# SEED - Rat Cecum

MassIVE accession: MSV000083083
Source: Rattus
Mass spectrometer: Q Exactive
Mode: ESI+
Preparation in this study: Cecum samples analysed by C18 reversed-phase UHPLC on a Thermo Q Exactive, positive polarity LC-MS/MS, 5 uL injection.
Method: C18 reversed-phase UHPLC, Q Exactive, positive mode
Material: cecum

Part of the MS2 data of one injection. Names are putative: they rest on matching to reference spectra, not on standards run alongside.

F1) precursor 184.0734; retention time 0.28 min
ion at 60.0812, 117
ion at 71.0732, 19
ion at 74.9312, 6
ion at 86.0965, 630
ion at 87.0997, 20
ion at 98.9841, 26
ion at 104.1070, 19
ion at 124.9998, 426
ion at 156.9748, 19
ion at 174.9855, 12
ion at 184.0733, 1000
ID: Ion formula C5H15NO4P+; adduct and structure open. Estimated probability 1.00.
Chance of each structure for C5H14NO4P [M]+: Phosphocholine, C[N+](C)(C)CCOP(=O)([O-])O: 0.48; not listed: 0.52
Peaks: 60.0812 = C3H10N+; 86.0965 = C5H12N+; 98.9841 = H4O4P+; 124.9998 = C2H6O4P+; 184.0733 = C5H15NO4P+ (precursor)

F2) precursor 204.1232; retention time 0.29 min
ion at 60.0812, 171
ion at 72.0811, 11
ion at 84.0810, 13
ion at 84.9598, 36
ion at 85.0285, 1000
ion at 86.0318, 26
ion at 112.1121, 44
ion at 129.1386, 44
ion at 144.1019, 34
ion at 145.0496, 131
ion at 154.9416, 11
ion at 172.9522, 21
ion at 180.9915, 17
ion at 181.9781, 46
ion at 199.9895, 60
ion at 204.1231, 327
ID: [M]+, C9H18NO4, CC(=O)OC(CC(=O)O)C[N+](C)(C)C, Acetylcarnitine [level 2]. Belongs to Lipids and lipid-like molecules / Fatty Acyls.
Peaks: 60.0812 = C3H10N+ protonated trimethylamine; 85.0285 = C4H5O2+ acylcarnitine marker; 144.1019 = C7H14NO2+; 145.0496 = C6H9O4+ (piece *CC(CC(=O)O)OC(C)=O); 204.1231 = C9H18NO4+ (precursor)

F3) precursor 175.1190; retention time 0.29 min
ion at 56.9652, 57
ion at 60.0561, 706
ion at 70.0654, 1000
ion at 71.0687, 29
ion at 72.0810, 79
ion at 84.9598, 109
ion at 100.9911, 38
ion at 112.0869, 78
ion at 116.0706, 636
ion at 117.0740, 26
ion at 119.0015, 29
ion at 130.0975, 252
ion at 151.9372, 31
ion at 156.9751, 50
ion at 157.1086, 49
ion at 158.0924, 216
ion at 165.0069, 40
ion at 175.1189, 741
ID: [M+H]+, C6H14N4O2, N=C(N)NCCCC(N)C(=O)O, Arginine [level 2]. Belongs to Organic acids and derivatives > Carboxylic acids and derivatives.
Peaks: 70.0654 = C4H8N+; 72.0810 = C4H10N+; 112.0869 = C5H10N3+; 116.0706 = C5H10NO2+ (piece *CCCC(N)C(=O)O); 130.0975 = C5H12N3O+; 157.1086 = C6H13N4O+; 158.0924 = C6H12N3O2+; 175.1189 = C6H15N4O2+ (precursor)

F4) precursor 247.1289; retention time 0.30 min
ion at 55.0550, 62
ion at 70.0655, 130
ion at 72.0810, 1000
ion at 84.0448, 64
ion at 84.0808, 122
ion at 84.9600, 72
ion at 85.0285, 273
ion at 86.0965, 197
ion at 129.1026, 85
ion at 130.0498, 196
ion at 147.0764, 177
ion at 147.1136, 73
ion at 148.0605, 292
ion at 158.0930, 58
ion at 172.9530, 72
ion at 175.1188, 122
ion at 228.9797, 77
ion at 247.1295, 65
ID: Ion C10H19N2O5+, likely [M+H]+ of C10H18N2O5; structure open. Class: Carboxylic acids and derivatives. Estimated probability 0.96.
Chance of each structure for C10H18N2O5 [M+H]+: Val-Glu, CC(C)C(N)C(=O)NC(CCC(=O)O)C(=O)O: 0.30; gamma-glutamylvaline, CC(C)C(NC(=O)CCC(N)C(=O)O)C(=O)O: 0.04; not listed: 0.66
Peaks: 55.0550 = C4H7+; 70.0655 = C4H8N+; 72.0810 = C4H10N+; 84.0448 = C4H6NO+; 84.0808 = C5H10N+; 85.0285 = C4H5O2+; 86.0965 = C5H12N+; 129.1026 = C6H13N2O+; 130.0498 = C5H8NO3+; 147.0764 = C5H11N2O3+; 147.1136 = C6H15N2O2+; 148.0605 = C5H10NO4+; 247.1295 = C10H19N2O5+ (precursor)

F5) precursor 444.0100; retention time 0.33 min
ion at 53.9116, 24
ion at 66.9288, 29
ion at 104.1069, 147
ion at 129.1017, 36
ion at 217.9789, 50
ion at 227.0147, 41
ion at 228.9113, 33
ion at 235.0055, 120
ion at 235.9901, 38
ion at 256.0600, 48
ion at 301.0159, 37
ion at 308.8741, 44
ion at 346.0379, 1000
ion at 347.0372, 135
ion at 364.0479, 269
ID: No confident match or formula.

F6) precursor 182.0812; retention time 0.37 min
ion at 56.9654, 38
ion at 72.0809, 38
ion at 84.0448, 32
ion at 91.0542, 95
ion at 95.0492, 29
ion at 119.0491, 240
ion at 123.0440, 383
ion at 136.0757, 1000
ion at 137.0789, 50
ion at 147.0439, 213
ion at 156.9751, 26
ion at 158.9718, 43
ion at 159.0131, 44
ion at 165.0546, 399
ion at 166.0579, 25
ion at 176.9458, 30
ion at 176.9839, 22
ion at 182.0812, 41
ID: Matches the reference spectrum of Tyrosine. Formula C9H11NO3, ion [M+H]+, structure NC(Cc1ccc(O)cc1)C(=O)O. (Organic acids and derivatives / Carboxylic acids and derivatives).
Peaks: 91.0542 = C7H7+; 95.0492 = C6H7O+; 119.0491 = C8H7O+; 123.0440 = C7H7O2+; 136.0757 = C8H10NO+; 147.0439 = C9H7O2+; 165.0546 = C9H9O3+; 182.0812 = C9H12NO3+ (precursor)

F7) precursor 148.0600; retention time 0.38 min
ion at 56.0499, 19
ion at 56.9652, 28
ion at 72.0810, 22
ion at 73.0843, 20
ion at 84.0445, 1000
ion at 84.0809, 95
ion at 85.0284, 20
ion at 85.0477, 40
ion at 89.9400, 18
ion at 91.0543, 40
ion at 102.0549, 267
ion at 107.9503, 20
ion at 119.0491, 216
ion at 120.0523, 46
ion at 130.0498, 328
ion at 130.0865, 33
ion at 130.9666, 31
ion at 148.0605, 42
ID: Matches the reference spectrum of glutamic acid. Formula C5H9NO4, ion [M+H]+, structure NC(CCC(=O)O)C(=O)O. Class: Carboxylic acids and derivatives.
Peaks: 56.0499 = C3H6N+; 84.0445 = C4H6NO+; 85.0284 = C4H5O2+; 102.0549 = C4H8NO2+; 130.0498 = C5H8NO3+; 148.0605 = C5H10NO4+ (precursor)

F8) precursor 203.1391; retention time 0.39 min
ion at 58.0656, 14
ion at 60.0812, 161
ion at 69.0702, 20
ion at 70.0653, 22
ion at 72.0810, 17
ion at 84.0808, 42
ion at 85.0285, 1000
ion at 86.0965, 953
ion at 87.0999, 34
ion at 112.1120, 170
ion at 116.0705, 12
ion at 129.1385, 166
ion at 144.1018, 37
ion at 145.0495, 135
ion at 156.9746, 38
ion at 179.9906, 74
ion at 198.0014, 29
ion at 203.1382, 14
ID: Ion formula C9H19N2O3+; adduct and structure open. Class: Carboxylic acids and derivatives. Estimated probability 1.00.
Peaks: 60.0812 = C3H10N+; 84.0808 = C5H10N+; 85.0285 = C4H5O2+; 86.0965 = C5H12N+; 112.1120 = C7H14N+; 129.1385 = C7H17N2+; 203.1382 = C9H19N2O3+ (precursor)

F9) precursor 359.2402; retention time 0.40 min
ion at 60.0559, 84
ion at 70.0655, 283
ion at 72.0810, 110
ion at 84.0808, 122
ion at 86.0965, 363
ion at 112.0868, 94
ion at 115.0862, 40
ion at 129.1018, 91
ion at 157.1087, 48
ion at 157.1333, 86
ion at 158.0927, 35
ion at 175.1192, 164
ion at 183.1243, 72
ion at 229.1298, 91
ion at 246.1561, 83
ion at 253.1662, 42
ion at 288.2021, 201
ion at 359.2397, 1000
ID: Ion C15H31N6O4+, likely [M+H]+ of C15H30N6O4; structure open. Class: Polypeptides. Estimated probability 0.94.
Peaks: 70.0655 = C4H8N+; 72.0810 = C4H10N+; 84.0808 = C5H10N+; 86.0965 = C5H12N+; 112.0868 = C5H10N3+; 115.0862 = C5H11N2O+; 129.1018 = C6H13N2O+; 157.1087 = C6H13N4O+; 157.1333 = C8H17N2O+; 158.0927 = C6H12N3O2+; 175.1192 = C6H15N4O2+; 183.1243 = C8H15N4O+; 229.1298 = C9H17N4O3+; 246.1561 = C9H20N5O3+; 253.1662 = C12H21N4O2+; 288.2021 = C12H26N5O3+; 359.2397 = C15H31N6O4+ (precursor)

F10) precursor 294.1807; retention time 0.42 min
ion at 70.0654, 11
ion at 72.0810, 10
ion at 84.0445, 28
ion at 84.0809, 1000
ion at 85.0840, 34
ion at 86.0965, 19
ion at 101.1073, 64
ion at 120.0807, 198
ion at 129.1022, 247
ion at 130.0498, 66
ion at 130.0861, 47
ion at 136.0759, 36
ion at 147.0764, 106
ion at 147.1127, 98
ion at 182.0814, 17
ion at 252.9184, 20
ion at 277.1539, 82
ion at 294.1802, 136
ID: Level 3: related to the [M+H]+ ion of a known compound, NCCCCC(NC(=O)Cc1ccccc1)C(=O)O, with +CH3N (+29.0265 Da). Likely C15H23N3O3, observed as [M+H]+. The link is tentative.
Peaks: 84.0809 = C5H10N+; 101.1073 = C5H13N2+; 120.0807 = C8H10N+; 129.1022 = C6H13N2O+; 130.0861 = C6H12NO2+; 136.0759 = C8H10NO+; 147.1127 = C6H15N2O2+; 277.1539 = C15H21N2O3+; 294.1802 = C15H24N3O3+ (precursor)

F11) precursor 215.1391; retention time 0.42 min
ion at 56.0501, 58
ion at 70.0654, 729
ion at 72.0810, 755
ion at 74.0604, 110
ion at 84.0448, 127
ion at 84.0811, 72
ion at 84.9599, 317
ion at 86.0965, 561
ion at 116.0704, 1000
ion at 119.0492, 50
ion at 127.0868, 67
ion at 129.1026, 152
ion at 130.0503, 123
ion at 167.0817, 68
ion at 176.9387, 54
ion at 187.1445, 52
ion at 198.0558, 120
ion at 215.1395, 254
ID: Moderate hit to Valylproline, CC(C)C(N)C(=O)N1CCCC1C(=O)O; C10H18N2O3 as [M+H]+. The formula is firmer than the structure. Alternative with the same formula: H-Pro-Val-OH (CC(C)C(NC(=O)C1CCCN1)C(=O)O). Class: Carboxylic acids and derivatives.
Peaks: 70.0654 = C4H8N+; 72.0810 = C4H10N+; 74.0604 = C3H8NO+; 84.0448 = C4H6NO+; 84.0811 = C5H10N+; 86.0965 = C5H12N+; 116.0704 = C5H10NO2+; 127.0868 = C6H11N2O+; 129.1026 = C6H13N2O+; 215.1395 = C10H19N2O3+ (precursor)

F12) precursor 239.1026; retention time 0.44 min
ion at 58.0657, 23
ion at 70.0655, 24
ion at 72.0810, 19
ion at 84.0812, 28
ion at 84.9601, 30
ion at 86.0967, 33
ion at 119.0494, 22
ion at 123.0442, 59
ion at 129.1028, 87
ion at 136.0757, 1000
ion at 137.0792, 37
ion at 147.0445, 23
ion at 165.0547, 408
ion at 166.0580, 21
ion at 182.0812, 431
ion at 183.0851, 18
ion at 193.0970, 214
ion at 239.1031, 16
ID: [M+H]+ of Gly-Tyr (C11H14N2O4); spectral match. OC(=O)C(Cc1ccc(O)cc1)NC(=O)CN Isomers are not excluded. (Organic acids and derivatives / Carboxylic acids and derivatives).
Peaks: 70.0655 = C4H8N+; 72.0810 = C4H10N+; 84.0812 = C5H10N+; 86.0967 = C5H12N+; 119.0494 = C8H7O+; 123.0442 = C7H7O2+; 136.0757 = C8H10NO+ tyrosine immonium; 147.0445 = C9H7O2+; 165.0547 = C9H9O3+ (piece *C(Cc1ccc(O)cc1)C(=O)O); 182.0812 = C9H12NO3+ (piece *NC(Cc1ccc(O)cc1)C(=O)O); 193.0970 = C10H13N2O2+; 239.1031 = C11H15N2O4+ (precursor)

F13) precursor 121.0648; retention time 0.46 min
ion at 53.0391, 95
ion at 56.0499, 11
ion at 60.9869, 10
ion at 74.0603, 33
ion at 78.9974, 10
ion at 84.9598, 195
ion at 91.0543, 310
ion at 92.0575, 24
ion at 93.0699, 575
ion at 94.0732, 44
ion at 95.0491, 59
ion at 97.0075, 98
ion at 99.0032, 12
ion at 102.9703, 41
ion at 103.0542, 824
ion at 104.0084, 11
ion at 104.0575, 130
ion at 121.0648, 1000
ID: Ion formula C8H9O+; adduct and structure open. Estimated probability 1.00.
Peaks: 53.0391 = C4H5+; 91.0543 = C7H7+; 93.0699 = C7H9+; 95.0491 = C6H7O+; 103.0542 = C8H7+; 121.0648 = C8H9O+ (precursor)

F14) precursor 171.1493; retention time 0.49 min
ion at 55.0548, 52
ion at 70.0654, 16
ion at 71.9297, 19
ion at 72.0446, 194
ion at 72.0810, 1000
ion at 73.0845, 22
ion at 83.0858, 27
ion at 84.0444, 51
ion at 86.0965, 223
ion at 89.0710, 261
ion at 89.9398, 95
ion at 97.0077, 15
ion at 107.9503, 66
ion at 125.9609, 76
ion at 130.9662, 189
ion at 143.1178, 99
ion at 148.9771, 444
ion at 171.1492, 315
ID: Ion C9H19N2O+, likely [M+H]+ of C9H18N2O; structure open. Estimated probability 0.95.
Peaks: 55.0548 = C4H7+; 72.0446 = C3H6NO+; 72.0810 = C4H10N+; 84.0444 = C4H6NO+; 86.0965 = C5H12N+; 89.0710 = C3H9N2O+; 143.1178 = C7H15N2O+; 171.1492 = C9H19N2O+ (precursor)

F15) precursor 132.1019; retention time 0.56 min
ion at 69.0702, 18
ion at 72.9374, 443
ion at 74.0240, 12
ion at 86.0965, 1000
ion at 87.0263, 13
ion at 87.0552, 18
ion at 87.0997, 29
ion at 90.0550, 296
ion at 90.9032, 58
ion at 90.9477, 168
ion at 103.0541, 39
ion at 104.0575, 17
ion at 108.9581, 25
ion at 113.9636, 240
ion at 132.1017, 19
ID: Ion C6H14NO2+, likely [M+H]+ of C6H13NO2; structure open. Class: Carboxylic acids and derivatives. Estimated probability 0.94.
Chance of each structure for C6H13NO2 [M+H]+: Leucine, CC(C)CC(N)C(=O)O: 0.16; Isoleucine, CCC(C)C(N)C(=O)O: 0.06; not listed: 0.78
Peaks: 86.0965 = C5H12N+; 90.0550 = C3H8NO2+; 132.1017 = C6H14NO2+ (precursor)

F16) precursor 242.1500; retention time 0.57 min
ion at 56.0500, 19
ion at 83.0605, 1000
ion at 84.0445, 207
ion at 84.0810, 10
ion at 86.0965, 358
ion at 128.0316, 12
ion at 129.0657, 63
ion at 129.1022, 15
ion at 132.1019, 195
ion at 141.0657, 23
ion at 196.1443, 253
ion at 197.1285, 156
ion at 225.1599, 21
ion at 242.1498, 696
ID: Ion formula C11H20N3O3+; adduct and structure open. Class: Carboxylic acids and derivatives. Estimated probability 0.99.
Peaks: 83.0605 = C4H7N2+; 84.0445 = C4H6NO+; 86.0965 = C5H12N+; 129.0657 = C5H9N2O2+; 132.1019 = C6H14NO2+; 196.1443 = C10H18N3O+; 197.1285 = C10H17N2O2+; 242.1498 = C11H20N3O3+ (precursor)

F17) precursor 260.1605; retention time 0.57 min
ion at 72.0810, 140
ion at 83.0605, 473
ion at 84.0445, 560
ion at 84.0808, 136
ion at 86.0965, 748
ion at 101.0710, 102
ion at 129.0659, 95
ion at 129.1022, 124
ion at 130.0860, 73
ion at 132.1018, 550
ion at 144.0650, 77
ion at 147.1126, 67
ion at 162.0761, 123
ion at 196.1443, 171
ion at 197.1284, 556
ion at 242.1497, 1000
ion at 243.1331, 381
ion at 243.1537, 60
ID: Ion C11H22N3O4+, likely [M+H]+ of C11H21N3O4; structure open. Class: Carboxylic acids and derivatives. Estimated probability 0.97.
Chance of each structure for C11H21N3O4 [M+H]+: Gln-Ile, CCC(C)C(NC(=O)C(N)CCC(N)=O)C(=O)O: 0.10; Gln-Leu, CC(C)CC(NC(=O)C(N)CCC(N)=O)C(=O)O: 0.06; not listed: 0.84
Peaks: 72.0810 = C4H10N+; 83.0605 = C4H7N2+; 84.0445 = C4H6NO+; 84.0808 = C5H10N+; 86.0965 = C5H12N+; 101.0710 = C4H9N2O+; 129.0659 = C5H9N2O2+; 129.1022 = C6H13N2O+; 130.0860 = C6H12NO2+; 132.1018 = C6H14NO2+; 144.0650 = C6H10NO3+; 147.1126 = C6H15N2O2+; 162.0761 = C6H12NO4+; 196.1443 = C10H18N3O+; 197.1284 = C10H17N2O2+; 242.1497 = C11H20N3O3+; 243.1331 = C11H19N2O4+

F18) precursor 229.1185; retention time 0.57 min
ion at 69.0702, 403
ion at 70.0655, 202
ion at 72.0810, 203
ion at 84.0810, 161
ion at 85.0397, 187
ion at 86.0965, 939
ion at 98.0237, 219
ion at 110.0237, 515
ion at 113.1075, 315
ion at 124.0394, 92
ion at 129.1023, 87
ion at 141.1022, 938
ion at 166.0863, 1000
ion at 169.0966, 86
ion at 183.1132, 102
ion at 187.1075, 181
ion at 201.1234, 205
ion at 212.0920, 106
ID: Ion formula C10H17N2O4+; adduct and structure open. Class: Carboxylic acids and derivatives. Estimated probability 1.00.
Peaks: 69.0702 = C5H9+; 70.0655 = C4H8N+; 72.0810 = C4H10N+; 84.0810 = C5H10N+; 85.0397 = C3H5N2O+; 86.0965 = C5H12N+; 98.0237 = C4H4NO2+; 110.0237 = C5H4NO2+; 113.1075 = C6H13N2+; 124.0394 = C6H6NO2+; 129.1023 = C6H13N2O+; 141.1022 = C7H13N2O+; 166.0863 = C9H12NO2+; 169.0966 = C8H13N2O2+; 183.1132 = C9H15N2O2+; 187.1075 = C8H15N2O3+; 201.1234 = C9H17N2O3+; 212.0920 = C10H14NO4+

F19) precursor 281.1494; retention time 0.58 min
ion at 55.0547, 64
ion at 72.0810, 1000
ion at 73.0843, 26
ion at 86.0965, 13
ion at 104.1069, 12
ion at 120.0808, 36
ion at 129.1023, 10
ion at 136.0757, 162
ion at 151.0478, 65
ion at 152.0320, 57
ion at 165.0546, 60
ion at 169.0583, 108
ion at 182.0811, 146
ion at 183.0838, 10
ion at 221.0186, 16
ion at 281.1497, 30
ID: Putatively Val-Tyr (C14H20N2O4, [M+H]+): CC(C)C(N)C(=O)NC(Cc1ccc(O)cc1)C(=O)O. Compound class: Organic acids and derivatives > Carboxylic acids and derivatives.
Peaks: 55.0547 = C4H7+; 72.0810 = C4H10N+ valine immonium; 136.0757 = C8H10NO+ tyrosine immonium; 165.0546 = C9H9O3+ (piece *C(Cc1ccc(O)cc1)C(=O)O); 182.0811 = C9H12NO3+ (piece *NC(Cc1ccc(O)cc1)C(=O)O); 281.1497 = C14H21N2O4+ (precursor)

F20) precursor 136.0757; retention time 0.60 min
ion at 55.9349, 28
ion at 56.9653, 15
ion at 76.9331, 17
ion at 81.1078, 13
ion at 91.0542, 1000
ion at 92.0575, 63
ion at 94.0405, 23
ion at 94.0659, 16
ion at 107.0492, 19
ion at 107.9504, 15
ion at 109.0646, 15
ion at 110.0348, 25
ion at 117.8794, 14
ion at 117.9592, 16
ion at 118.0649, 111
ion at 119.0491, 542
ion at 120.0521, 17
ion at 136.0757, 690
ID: Ion formula C8H10NO+; adduct and structure open. May be an in-source fragment. Estimated probability 1.00.
Peaks: 91.0542 = C7H7+; 118.0649 = C8H8N+; 119.0491 = C8H7O+; 136.0757 = C8H10NO+ (precursor)

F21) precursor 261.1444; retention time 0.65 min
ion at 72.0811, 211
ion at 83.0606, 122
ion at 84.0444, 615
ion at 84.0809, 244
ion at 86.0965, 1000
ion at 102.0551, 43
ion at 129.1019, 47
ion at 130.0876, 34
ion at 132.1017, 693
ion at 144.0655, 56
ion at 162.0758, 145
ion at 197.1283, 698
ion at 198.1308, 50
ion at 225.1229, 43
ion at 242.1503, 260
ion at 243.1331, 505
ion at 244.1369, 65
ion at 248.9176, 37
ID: Ion C11H21N2O5+, likely [M+H]+ of C11H20N2O5; structure open. Class: Carboxylic acids and derivatives. Estimated probability 0.97.
Chance of each structure for C11H20N2O5 [M+H]+: glutamylisoleucine, CCC(C)C(NC(=O)C(N)CCC(=O)O)C(=O)O: 0.43; Glu-Leu, CC(C)CC(NC(=O)C(N)CCC(=O)O)C(=O)O: 0.03; gamma-Glu-Ile, CCC(C)C(NC(=O)CCC(N)C(=O)O)C(=O)O: 0.03; not listed: 0.51
Peaks: 72.0811 = C4H10N+; 83.0606 = C4H7N2+; 84.0444 = C4H6NO+; 84.0809 = C5H10N+; 86.0965 = C5H12N+; 102.0551 = C4H8NO2+; 129.1019 = C6H13N2O+; 132.1017 = C6H14NO2+; 144.0655 = C6H10NO3+; 162.0758 = C6H12NO4+; 197.1283 = C10H17N2O2+; 225.1229 = C11H17N2O3+; 243.1331 = C11H19N2O4+

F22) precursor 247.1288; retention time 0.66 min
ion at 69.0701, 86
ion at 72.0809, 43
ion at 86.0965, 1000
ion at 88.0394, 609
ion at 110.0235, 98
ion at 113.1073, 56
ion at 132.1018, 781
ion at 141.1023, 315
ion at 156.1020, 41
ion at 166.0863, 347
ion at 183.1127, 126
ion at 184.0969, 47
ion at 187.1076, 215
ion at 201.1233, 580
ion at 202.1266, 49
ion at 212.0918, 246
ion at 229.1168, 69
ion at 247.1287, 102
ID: aspartylleucine, C10H18N2O5, [M+H]+, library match (level 2). SMILES CC(C)CC(NC(=O)C(N)CC(=O)O)C(=O)O Isomers are not excluded. (Carboxylic acids and derivatives).
Peaks: 69.0701 = C5H9+; 72.0809 = C4H10N+; 86.0965 = C5H12N+; 88.0394 = C3H6NO2+; 110.0235 = C5H4NO2+; 113.1073 = C6H13N2+; 132.1018 = C6H14NO2+; 141.1023 = C7H13N2O+; 156.1020 = C8H14NO2+; 166.0863 = C9H12NO2+; 183.1127 = C9H15N2O2+; 184.0969 = C9H14NO3+; 187.1076 = C8H15N2O3+; 201.1233 = C9H17N2O3+; 212.0918 = C10H14NO4+; 247.1287 = C10H19N2O5+ (precursor)

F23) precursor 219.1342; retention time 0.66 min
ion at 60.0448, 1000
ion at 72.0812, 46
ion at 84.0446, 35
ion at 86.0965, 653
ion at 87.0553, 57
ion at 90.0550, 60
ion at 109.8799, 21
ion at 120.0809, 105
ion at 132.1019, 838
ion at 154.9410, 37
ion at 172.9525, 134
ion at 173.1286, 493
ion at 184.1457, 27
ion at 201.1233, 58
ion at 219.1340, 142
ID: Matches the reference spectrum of Serylleucine. Formula C9H18N2O4, ion [M+H]+, structure C(CC(C)C)(NC(=O)C(N)CO)C(=O)O. Regioisomers cannot be ruled out by MS2. (Organic acids and derivatives > Carboxylic acids and derivatives).
Peaks: 60.0448 = C2H6NO+; 72.0812 = C4H10N+; 86.0965 = C5H12N+; 87.0553 = C3H7N2O+; 90.0550 = C3H8NO2+; 132.1019 = C6H14NO2+; 173.1286 = C8H17N2O2+; 201.1233 = C9H17N2O3+; 219.1340 = C9H19N2O4+ (precursor)

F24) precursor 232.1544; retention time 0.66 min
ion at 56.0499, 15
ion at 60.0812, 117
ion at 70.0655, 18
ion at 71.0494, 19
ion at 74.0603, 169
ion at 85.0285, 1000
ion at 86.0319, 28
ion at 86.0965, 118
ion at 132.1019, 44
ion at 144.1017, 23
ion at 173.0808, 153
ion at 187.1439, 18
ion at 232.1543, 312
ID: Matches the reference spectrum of CAR 4:0: C11H22NO4, ion [M]+. Branching and the place of the chain on the backbone are not determined. (acylcarnitine).
Peaks: 60.0812 = C3H10N+; 71.0494 = C4H7O+; 85.0285 = C4H5O2+; 144.1017 = C7H14NO2+; 173.0808 = C8H13O4+; 232.1543 = C11H22NO4+ (precursor)

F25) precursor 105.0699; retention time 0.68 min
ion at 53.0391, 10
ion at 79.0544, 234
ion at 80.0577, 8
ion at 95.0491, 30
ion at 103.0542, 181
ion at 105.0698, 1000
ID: Ion formula C8H9+; adduct and structure open. Estimated probability 1.00.
Peaks: 53.0391 = C4H5+; 79.0544 = C6H7+; 105.0698 = C8H9+ (precursor)

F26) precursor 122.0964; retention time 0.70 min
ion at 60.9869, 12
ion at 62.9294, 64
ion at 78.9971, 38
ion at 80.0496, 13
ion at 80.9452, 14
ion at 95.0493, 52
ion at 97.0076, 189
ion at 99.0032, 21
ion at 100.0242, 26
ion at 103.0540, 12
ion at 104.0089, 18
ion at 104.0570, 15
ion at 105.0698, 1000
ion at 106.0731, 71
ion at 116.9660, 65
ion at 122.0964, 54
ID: Ion formula C8H12N+; adduct and structure open. Class: Benzene and substituted derivatives. Estimated probability 1.00.
Peaks: 105.0698 = C8H9+; 122.0964 = C8H12N+ (precursor)

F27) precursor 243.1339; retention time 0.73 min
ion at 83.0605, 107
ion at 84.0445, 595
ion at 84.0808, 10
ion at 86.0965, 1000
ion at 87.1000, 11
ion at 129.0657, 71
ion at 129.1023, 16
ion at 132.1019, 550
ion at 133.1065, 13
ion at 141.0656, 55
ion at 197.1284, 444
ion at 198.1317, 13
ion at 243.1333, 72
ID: Ion C11H19N2O4+, likely [M+H]+ of C11H18N2O4; structure open. Class: Carboxylic acids and derivatives. Estimated probability 0.82.
Chance of each structure for C11H18N2O4 [M+H]+: 3-(5-butan-2-yl-3,6-dioxopiperazin-2-yl)propanoic acid, CCC(C)C1NC(=O)C(CCC(=O)O)NC1=O: 0.07; PyroglutamylIsoleucine, CCC(C)C(NC(=O)C1CCC(=O)N1)C(=O)O: 0.06; Pyroglutamylleucine, CC(C)CC(NC(=O)C1CCC(=O)N1)C(=O)O: 0.05; not listed: 0.82
Peaks: 83.0605 = C4H7N2+; 84.0445 = C4H6NO+; 86.0965 = C5H12N+; 129.0657 = C5H9N2O2+; 132.1019 = C6H14NO2+; 141.0656 = C6H9N2O2+; 197.1284 = C10H17N2O2+; 243.1333 = C11H19N2O4+ (precursor)

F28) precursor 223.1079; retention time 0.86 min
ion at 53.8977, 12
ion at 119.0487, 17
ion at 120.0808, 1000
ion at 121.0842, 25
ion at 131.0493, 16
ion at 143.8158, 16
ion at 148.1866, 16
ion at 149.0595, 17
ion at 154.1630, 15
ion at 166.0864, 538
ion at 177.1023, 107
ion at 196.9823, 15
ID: Level 2: Glycyl-L-phenylalanine | C11H14N2O3 | [M+H]+ | NCC(=O)NC(Cc1ccccc1)C(=O)O. Class: Organic acids and derivatives / Carboxylic acids and derivatives.
Peaks: 119.0487 = C8H7O+; 120.0808 = C8H10N+ phenylalanine immonium; 131.0493 = C9H7O+; 149.0595 = C9H9O2+ (piece *C(Cc1ccccc1)C(=O)O); 166.0864 = C9H12NO2+ (piece *NC(Cc1ccccc1)C(=O)O); 177.1023 = C10H13N2O+

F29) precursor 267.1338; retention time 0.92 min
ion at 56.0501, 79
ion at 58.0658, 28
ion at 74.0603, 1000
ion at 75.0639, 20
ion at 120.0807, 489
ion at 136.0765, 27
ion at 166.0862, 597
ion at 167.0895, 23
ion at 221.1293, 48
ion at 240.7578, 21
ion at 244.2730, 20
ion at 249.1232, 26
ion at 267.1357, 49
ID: Putatively H-Thr-Phe-OH (C13H18N2O4, [M+H]+): C(N)(C(=O)NC(Cc1ccccc1)C(=O)O)C(C)O Isomers are not excluded. Class: Organic acids and derivatives > Carboxylic acids and derivatives.
Peaks: 56.0501 = C3H6N+; 58.0658 = C3H8N+; 74.0603 = C3H8NO+; 120.0807 = C8H10N+ phenylalanine immonium; 136.0765 = C8H10NO+; 166.0862 = C9H12NO2+ (piece *NC(Cc1ccccc1)C(=O)O); 221.1293 = C12H17N2O2+; 249.1232 = C13H17N2O3+; 267.1357 = C13H19N2O4+ (precursor)
